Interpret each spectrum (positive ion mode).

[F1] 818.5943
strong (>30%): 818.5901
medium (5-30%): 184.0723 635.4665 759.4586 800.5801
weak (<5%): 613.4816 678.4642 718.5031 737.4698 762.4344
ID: Not annotated. Observed at 4.5 min.

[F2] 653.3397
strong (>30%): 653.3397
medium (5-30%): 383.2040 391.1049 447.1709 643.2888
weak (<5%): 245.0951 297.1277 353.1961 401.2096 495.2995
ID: No annotation. Observed at 4.6 min.

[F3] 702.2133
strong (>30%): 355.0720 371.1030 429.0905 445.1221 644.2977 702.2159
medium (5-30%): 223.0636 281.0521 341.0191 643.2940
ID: No annotation. Observed at 4.8 min.

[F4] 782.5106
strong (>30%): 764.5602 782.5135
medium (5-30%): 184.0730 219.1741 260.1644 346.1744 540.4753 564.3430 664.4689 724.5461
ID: No annotation. Observed at 5.3 min.

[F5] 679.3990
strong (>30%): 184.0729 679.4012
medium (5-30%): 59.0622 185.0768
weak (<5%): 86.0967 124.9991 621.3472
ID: No annotation. Observed at 5.4 min.

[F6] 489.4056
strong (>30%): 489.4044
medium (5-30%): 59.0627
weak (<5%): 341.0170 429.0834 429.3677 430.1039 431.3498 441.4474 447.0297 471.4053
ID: No annotation. Observed at 5.5 min.

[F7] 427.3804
strong (>30%): 185.1171 [C10H17O3+] 427.3762 [precursor]
medium (5-30%): 71.0859 [C5H11+] 121.1013 139.1109 203.1281 [C10H19O4+] 297.2432 [C18H33O3+] 315.2529 [C18H35O4+]
weak (<5%): 410.4073
ID: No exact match. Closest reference: Di(2-ethylhexyl) adipate, CCCCC(CC)COC(=O)CCCCC(=O)OCC(CC)CCCC ([M+H]+ 371.3156), shifted by +56.0626 (+C4H8). That gives C26H50O4 ([M+H]+). Treat the relationship as a lead only. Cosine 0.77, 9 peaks. Observed at 5.5 min.

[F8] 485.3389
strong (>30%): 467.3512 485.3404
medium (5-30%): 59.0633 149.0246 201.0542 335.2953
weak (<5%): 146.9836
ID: Unknown. Observed at 5.5 min.

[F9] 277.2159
strong (>30%): 235.1694 [C15H23O2+ (loss of C3H6)]
medium (5-30%): 57.0723 179.1054 [C11H15O2+ (loss of C7H14)] 219.1752 [C15H23O+ (loss of C3H6O)] 277.2168 [precursor]
ID: Likely formula C18H28O2 ([M+H]+, ion C18H29O2+). Estimated probability 0.97. Observed at 5.6 min.

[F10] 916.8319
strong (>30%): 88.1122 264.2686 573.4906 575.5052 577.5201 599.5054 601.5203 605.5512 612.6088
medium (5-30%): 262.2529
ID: No confident match or formula. Observed at 10.2 min.

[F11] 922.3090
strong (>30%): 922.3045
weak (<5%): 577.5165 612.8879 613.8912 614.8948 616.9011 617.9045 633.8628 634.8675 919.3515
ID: No confident match or formula. Observed at 10.5 min.

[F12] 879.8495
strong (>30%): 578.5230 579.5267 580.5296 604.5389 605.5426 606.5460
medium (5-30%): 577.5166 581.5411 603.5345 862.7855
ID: Not annotated. Observed at 10.6 min.

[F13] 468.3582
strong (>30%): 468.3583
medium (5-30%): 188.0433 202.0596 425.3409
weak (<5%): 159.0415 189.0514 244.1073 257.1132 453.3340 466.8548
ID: No confident match or formula. Observed at 12.0 min.

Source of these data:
Study design: Pregnant sheep were exposed to three doses of bisphenol A (BPA) during gestation, and plasma lipid profiles were compared with untreated controls. The aim is to test whether gestational BPA exposure alters circulating free fatty acids and causes dyslipidemia.
Run type: pooled QC
Dataset: Metabolomics Workbench ST000686 - GNPS - Lipodomics and Gestational bisphenol A (BPA) exposure
Accession: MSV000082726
